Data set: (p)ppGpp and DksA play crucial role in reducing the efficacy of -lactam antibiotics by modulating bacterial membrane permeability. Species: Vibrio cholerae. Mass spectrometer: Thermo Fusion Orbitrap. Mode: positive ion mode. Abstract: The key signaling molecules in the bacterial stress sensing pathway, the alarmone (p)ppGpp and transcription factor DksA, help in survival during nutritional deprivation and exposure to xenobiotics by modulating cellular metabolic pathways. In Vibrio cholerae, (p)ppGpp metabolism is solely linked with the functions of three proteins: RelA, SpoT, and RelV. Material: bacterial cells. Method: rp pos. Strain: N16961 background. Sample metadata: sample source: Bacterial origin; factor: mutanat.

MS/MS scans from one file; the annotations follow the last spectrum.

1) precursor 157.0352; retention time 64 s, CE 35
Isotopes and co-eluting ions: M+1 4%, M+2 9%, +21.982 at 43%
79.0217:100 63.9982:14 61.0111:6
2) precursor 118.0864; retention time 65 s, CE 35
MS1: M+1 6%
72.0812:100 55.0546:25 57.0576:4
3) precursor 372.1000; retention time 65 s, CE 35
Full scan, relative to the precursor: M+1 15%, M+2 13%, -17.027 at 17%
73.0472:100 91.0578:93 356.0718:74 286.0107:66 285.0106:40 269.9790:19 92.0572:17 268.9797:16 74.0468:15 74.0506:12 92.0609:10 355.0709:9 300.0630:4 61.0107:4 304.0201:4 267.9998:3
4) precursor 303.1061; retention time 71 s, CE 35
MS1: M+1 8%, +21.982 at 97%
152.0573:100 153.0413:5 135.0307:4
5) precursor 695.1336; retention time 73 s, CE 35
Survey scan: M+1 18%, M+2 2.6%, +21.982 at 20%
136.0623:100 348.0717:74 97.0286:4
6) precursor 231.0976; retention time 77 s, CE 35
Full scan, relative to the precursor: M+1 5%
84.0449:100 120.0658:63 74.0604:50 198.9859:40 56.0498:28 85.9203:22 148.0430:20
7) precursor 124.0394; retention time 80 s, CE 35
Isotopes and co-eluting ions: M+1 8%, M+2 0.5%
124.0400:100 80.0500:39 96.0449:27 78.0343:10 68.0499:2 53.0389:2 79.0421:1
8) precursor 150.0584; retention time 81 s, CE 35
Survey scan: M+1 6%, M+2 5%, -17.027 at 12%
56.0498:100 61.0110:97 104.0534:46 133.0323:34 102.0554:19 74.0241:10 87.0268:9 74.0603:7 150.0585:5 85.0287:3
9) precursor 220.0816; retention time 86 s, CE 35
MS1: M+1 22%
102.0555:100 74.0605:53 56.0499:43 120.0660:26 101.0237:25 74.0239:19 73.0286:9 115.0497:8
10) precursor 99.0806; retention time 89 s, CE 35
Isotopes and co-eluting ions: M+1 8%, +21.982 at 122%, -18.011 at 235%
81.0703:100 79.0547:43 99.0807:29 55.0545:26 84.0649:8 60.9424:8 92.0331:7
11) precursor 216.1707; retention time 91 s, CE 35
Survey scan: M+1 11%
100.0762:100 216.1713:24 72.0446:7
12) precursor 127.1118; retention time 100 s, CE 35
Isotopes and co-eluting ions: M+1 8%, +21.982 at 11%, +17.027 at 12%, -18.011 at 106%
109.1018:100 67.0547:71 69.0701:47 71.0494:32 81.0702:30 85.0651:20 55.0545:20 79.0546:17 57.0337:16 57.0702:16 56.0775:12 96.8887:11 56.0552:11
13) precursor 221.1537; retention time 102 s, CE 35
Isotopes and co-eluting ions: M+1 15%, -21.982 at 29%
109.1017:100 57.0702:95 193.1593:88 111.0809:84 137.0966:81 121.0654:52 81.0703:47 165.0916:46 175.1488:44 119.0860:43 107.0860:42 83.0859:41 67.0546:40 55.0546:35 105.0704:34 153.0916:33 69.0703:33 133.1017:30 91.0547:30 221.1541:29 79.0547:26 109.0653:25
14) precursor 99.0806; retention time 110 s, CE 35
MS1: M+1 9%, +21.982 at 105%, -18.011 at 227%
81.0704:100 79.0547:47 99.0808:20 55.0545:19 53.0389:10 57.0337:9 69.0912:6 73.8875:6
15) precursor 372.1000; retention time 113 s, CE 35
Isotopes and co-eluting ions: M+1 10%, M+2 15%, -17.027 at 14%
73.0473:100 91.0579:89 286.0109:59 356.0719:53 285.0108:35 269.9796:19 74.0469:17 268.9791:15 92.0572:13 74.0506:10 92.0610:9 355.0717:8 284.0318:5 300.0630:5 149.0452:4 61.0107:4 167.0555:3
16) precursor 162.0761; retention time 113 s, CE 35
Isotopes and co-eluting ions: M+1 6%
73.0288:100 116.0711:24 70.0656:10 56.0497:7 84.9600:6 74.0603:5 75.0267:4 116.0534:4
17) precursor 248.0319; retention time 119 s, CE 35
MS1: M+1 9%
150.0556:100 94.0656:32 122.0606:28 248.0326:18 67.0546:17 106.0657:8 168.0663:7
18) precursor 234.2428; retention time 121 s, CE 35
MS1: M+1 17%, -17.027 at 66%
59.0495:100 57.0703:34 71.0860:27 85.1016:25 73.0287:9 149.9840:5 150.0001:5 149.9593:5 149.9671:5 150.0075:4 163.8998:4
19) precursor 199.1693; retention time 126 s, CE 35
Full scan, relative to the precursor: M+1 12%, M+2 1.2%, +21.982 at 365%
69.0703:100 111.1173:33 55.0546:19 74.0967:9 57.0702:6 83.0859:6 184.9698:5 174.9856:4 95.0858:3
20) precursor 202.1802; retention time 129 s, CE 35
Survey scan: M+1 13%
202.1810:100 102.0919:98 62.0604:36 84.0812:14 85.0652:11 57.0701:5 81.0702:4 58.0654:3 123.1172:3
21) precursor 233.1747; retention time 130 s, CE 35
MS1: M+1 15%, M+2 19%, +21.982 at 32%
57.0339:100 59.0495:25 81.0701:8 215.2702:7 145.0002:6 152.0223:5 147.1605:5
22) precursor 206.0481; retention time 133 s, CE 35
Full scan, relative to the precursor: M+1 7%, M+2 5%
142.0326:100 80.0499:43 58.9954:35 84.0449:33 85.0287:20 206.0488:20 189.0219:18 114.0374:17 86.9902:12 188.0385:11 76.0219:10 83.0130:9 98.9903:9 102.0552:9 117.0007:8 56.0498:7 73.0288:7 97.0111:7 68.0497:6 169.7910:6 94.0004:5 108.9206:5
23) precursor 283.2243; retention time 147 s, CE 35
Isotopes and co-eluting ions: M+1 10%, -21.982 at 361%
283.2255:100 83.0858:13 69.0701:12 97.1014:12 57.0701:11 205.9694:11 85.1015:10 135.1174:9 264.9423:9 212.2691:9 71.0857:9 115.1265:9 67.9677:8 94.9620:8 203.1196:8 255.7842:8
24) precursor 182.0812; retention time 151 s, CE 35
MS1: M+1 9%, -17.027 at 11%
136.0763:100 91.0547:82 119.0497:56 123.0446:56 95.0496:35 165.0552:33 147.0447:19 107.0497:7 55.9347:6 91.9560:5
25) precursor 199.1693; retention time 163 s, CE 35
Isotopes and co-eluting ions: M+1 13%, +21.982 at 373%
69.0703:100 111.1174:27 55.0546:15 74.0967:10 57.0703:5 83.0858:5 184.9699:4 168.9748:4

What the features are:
1 (157.0352): Composition C4H13O2S2+; not identified further. Confidence 0.98.
Annotated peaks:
- 61.0111 = C2H5S+ (loss of C2H8O2S)
- 79.0217 = C2H7OS+ (loss of C2H6OS)
2 (118.0864): Composition C5H12NO2+; not identified further. Class: Carboxylic acids and derivatives.
Annotated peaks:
- 55.0546 = C4H7+ (loss of CH5NO2)
- 72.0812 = C4H10N+ (loss of CH2O2)
3 (372.1000): No confident match or formula.
4 (303.1061): Composition C10H11N10O2+; not identified further. Class: Imidazopyrimidines.
Annotated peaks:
- 135.0307 = C5H3N4O+
- 152.0573 = C5H6N5O+
- 153.0413 = C5H5N4O2+
5 (695.1336): Composition C20H29N10O14P2+; not identified further. Class: Purine nucleotides. Confidence 0.99.
Annotated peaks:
- 136.0623 = C5H6N5+
6 (231.0976): Composition C9H15N2O5+; not identified further. Class: Carboxylic acids and derivatives.
Annotated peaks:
- 56.0498 = C3H6N+
- 74.0604 = C3H8NO+
- 84.0449 = C4H6NO+
- 120.0658 = C4H10NO3+
Possible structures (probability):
- CC(O)C(NC(=O)C1CCC(=O)N1)C(=O)O as [M+H]+: 21%
- Glu-Thr, CC(O)C(NC(=O)C(N)CCC(=O)O)C(=O)O as [M+H-H2O]+: 4%
- not listed: 75%
7 (124.0394): [M+H]+ of nicotinic acid (C6H5NO2); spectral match. O=C(O)c1cccnc1 Ambiguous: Isonicotinic acid (O=C(O)c1ccncc1) fits too.
Annotated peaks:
- 53.0389 = C4H5+ (loss of C2HNO2)
- 68.0499 = C4H6N+ (loss of C2O2)
- 78.0343 = C5H4N+ (loss of CH2O2)
- 80.0500 = C5H6N+ (loss of CO2)
- 96.0449 = C5H6NO+ (loss of CO)
- 124.0400 = precursor
8 (150.0584): [M+H]+, C5H11NO2S, CSCCC(N)C(=O)O, Methionine [level 2].
Annotated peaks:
- 56.0498 = C3H6N+ (loss of C2H6O2S)
- 61.0110 = C2H5S+ (loss of C3H7NO2)
- 74.0241 = C2H4NO2+ (loss of C3H8S)
- 74.0603 = C3H8NO+ (loss of C2H4OS)
- 85.0287 = C4H5O2+ (loss of CH7NS)
- 87.0268 = C4H7S+ (loss of CH5NO2)
- 102.0554 = C4H8NO2+ (loss of CH4S)
- 104.0534 = C4H10NS+ (loss of CH2O2)
- 133.0323 = C5H9O2S+ (loss of NH3)
- 150.0585 = precursor
9 (220.0816): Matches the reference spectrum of O-succinyl-homoserine. Formula C8H13NO6, ion [M+H]+, structure NC(CCOC(=O)CCC(=O)O)C(=O)O. Belongs to Carboxylic acids and derivatives.
Annotated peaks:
- 56.0499 = C3H6N+
- 73.0286 = C3H5O2+
- 74.0239 = C2H4NO2+
- 74.0605 = C3H8NO+
- 101.0237 = C4H5O3+ (piece *C(=O)CCC(=O)O)
- 102.0555 = C4H8NO2+ (piece *CCC(N)C(=O)O)
- 120.0660 = C4H10NO3+ (piece *OCCC(N)C(=O)O)
10 (99.0806): Likely formula C6H10O ([M+H]+, ion C6H11O+). Confidence 0.77.
Annotated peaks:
- 55.0545 = C4H7+ (loss of C2H4O)
- 81.0703 = C6H9+ (loss of H2O)
- 99.0807 = precursor
Possible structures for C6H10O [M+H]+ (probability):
- Cyclohexanone, O=C1CCCCC1: 21%
- 3-methylcyclopentanone, CC1CCC(=O)C1: 8%
- 4-hexen-3-one, CC=CC(=O)CC: 7%
- not listed: 64%
11 (216.1707): Composition C10H22N3O2+; not identified further.
Annotated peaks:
- 72.0446 = C3H6NO+
- 100.0762 = C5H10NO+
- 216.1713 = precursor
12 (127.1118): Composition C8H15O+; not identified further. Confidence 1.00.
Annotated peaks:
- 55.0545 = C4H7+ (loss of C4H8O)
- 57.0337 = C3H5O+ (loss of C5H10)
- 57.0702 = C4H9+ (loss of C4H6O)
- 67.0547 = C5H7+ (loss of C3H8O)
- 69.0701 = C5H9+ (loss of C3H6O)
- 71.0494 = C4H7O+ (loss of C4H8)
- 79.0546 = C6H7+ (loss of C2H8O)
- 81.0702 = C6H9+ (loss of C2H6O)
- 85.0651 = C5H9O+ (loss of C3H6)
- 109.1018 = C8H13+ (loss of H2O)
13 (221.1537): Composition C14H21O2+; not identified further. Confidence 1.00.
Annotated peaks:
- 55.0546 = C4H7+
- 57.0702 = C4H9+
- 67.0546 = C5H7+
- 69.0703 = C5H9+
- 79.0547 = C6H7+
- 81.0703 = C6H9+
- 83.0859 = C6H11+
- 91.0547 = C7H7+
- 105.0704 = C8H9+
- 107.0860 = C8H11+
- 109.0653 = C7H9O+
- 109.1017 = C8H13+
- 111.0809 = C7H11O+
- 119.0860 = C9H11+
- 121.0654 = C8H9O+
- 133.1017 = C10H13+ (loss of C4H8O2)
- 137.0966 = C9H13O+ (loss of C5H8O)
- 153.0916 = C9H13O2+ (loss of C5H8)
- 165.0916 = C10H13O2+ (loss of C4H8)
- 175.1488 = C13H19+ (loss of CH2O2)
- 193.1593 = C13H21O+ (loss of CO)
- 221.1541 = precursor
14 (99.0806): Likely formula C6H10O ([M+H]+, ion C6H11O+).
Annotated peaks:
- 53.0389 = C4H5+ (loss of C2H6O)
- 55.0545 = C4H7+ (loss of C2H4O)
- 57.0337 = C3H5O+ (loss of C3H6)
- 81.0704 = C6H9+ (loss of H2O)
- 99.0808 = precursor
Possible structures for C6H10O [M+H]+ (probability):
- Cyclohexanone, O=C1CCCCC1: 21%
- 3-methylcyclopentanone, CC1CCC(=O)C1: 8%
- 4-hexen-3-one, CC=CC(=O)CC: 7%
- not listed: 64%
15 (372.1000): No annotation.
16 (162.0761): Composition C6H12NO4+; not identified further. Confidence 0.99.
Annotated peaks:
- 56.0497 = C3H6N+
- 70.0656 = C4H8N+ (loss of C2H4O4)
- 73.0288 = C3H5O2+ (loss of C3H7NO2)
- 74.0603 = C3H8NO+ (loss of C3H4O3)
- 116.0711 = C5H10NO2+ (loss of CH2O2)
17 (248.0319): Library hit: Pyridoxal 5'-phosphate; C8H10NO6P; [M+H]+; Cc1ncc(COP(=O)(O)O)c(C=O)c1O. Compound class: Organoheterocyclic compounds / Pyridines and derivatives.
Annotated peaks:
- 67.0546 = C5H7+
- 94.0656 = C6H8N+
- 106.0657 = C7H8N+
- 122.0606 = C7H8NO+
- 150.0556 = C8H8NO2+ (piece *Cc1cnc(C)c(O)c1C=O)
- 168.0663 = C8H10NO3+ (piece *OCc1cnc(C)c(O)c1C=O)
- 248.0326 = precursor
18 (234.2428): Likely formula C13H28O2 ([M+NH4]+, ion C13H32NO2+). Class: Organooxygen compounds. Confidence 0.91.
Annotated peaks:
- 57.0703 = C4H9+
- 59.0495 = C3H7O+
- 71.0860 = C5H11+
- 85.1016 = C6H13+
19 (199.1693): Composition C12H23O2+; not identified further. Confidence 1.00.
Annotated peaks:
- 55.0546 = C4H7+
- 57.0702 = C4H9+
- 69.0703 = C5H9+
- 83.0859 = C6H11+
- 111.1173 = C8H15+ (loss of C4H8O2)
20 (202.1802): C11H23NO2, seen as [M+H]+. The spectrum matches 4-Hydroxy-1-(2-hydroxyethyl)-2,2,6,6-tetramethylpiperidine, CC1(C)CC(O)CC(C)(C)N1CCO (MSI level 2).
Annotated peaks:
- 57.0701 = C4H9+
- 58.0654 = C3H8N+
- 62.0604 = C2H8NO+
- 81.0702 = C6H9+
- 84.0812 = C5H10N+ tetrahydropyridinium (piperidine type)
- 85.0652 = C5H9O+
- 102.0919 = C5H12NO+
- 123.1172 = C9H15+ (loss of C2H9NO2)
- 202.1810 = precursor
21 (233.1747): Composition C12H25O4+; not identified further.
Annotated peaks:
- 57.0339 = C3H5O+
- 59.0495 = C3H7O+
- 81.0701 = C6H9+
Possible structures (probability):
- C=CCOCC(C)OCC(C)OCC(C)O as [M+H]+: 5%
- Tetrapropylene glycol, CC(O)COC(C)COC(C)COC(C)CO as [M+H-H2O]+: 5%
- not listed: 90%
22 (206.0481): Likely formula C7H11NO4S ([M+H]+, ion C7H12NO4S+). Class: Carboxylic acids and derivatives. Confidence 0.91.
Annotated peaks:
- 56.0498 = C3H6N+
- 58.9954 = C2H3S+
- 68.0497 = C4H6N+
- 73.0288 = C3H5O2+
- 76.0219 = C2H6NS+
- 80.0499 = C5H6N+
- 83.0130 = C4H3O2+
- 84.0449 = C4H6NO+
- 85.0287 = C4H5O2+
- 86.9902 = C3H3OS+
- 97.0111 = C5H5S+
- 98.9903 = C4H3OS+
- 102.0552 = C4H8NO2+
- 114.0374 = C5H8NS+ (loss of C2H4O4)
- 117.0007 = C4H5O2S+ (loss of C3H7NO2)
- 142.0326 = C6H8NOS+ (loss of CH2O2 + H2O)
- 188.0385 = C7H10NO3S+ (loss of H2O)
- 189.0219 = C7H9O4S+ (loss of NH3)
- 206.0488 = precursor
Possible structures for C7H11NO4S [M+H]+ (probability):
- 4-[[(1R)-1-carboxy-2-sulfanylethyl]amino]but-2-enoic acid, O=C(O)C=CCNC(CS)C(=O)O: 17%
- O=C(O)CCC1NC(C(=O)O)CS1 (in silico): 13%
- 4-[(2R)-2-amino-2-carboxyethyl]sulfanylbut-2-enoic acid, NC(CSCC=CC(=O)O)C(=O)O: 4%
- not listed: 66%
23 (283.2243): Likely formula C15H32O3 ([M+Na]+, ion C15H32NaO3+). Class: Organooxygen compounds. This ion alone may not settle the call.
Annotated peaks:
- 57.0701 = C4H9+
- 69.0701 = C5H9+
- 71.0857 = C5H11+
- 83.0858 = C6H11+
- 85.1015 = C6H13+
- 97.1014 = C7H13+
- 135.1174 = C10H15+
- 283.2255 = precursor
24 (182.0812): [M+H]+ of Tyrosine (C9H11NO3); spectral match. NC(Cc1ccc(O)cc1)C(=O)O. Class: Organic acids and derivatives > Carboxylic acids and derivatives.
Annotated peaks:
- 91.0547 = C7H7+ benzyl/tropylium
- 95.0496 = C6H7O+ (piece *c1ccc(O)cc1)
- 107.0497 = C7H7O+ hydroxybenzyl
- 119.0497 = C8H7O+ (loss of CH5NO2)
- 123.0446 = C7H7O2+ (loss of C2H5NO)
- 136.0763 = C8H10NO+ tyrosine immonium
- 147.0447 = C9H7O2+ (loss of H2O + NH3)
- 165.0552 = C9H9O3+ (loss of NH3)
25 (199.1693): Composition C12H23O2+; not identified further. Confidence 1.00.
Annotated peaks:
- 55.0546 = C4H7+
- 57.0703 = C4H9+
- 69.0703 = C5H9+
- 83.0858 = C6H11+
- 111.1174 = C8H15+ (loss of C4H8O2)
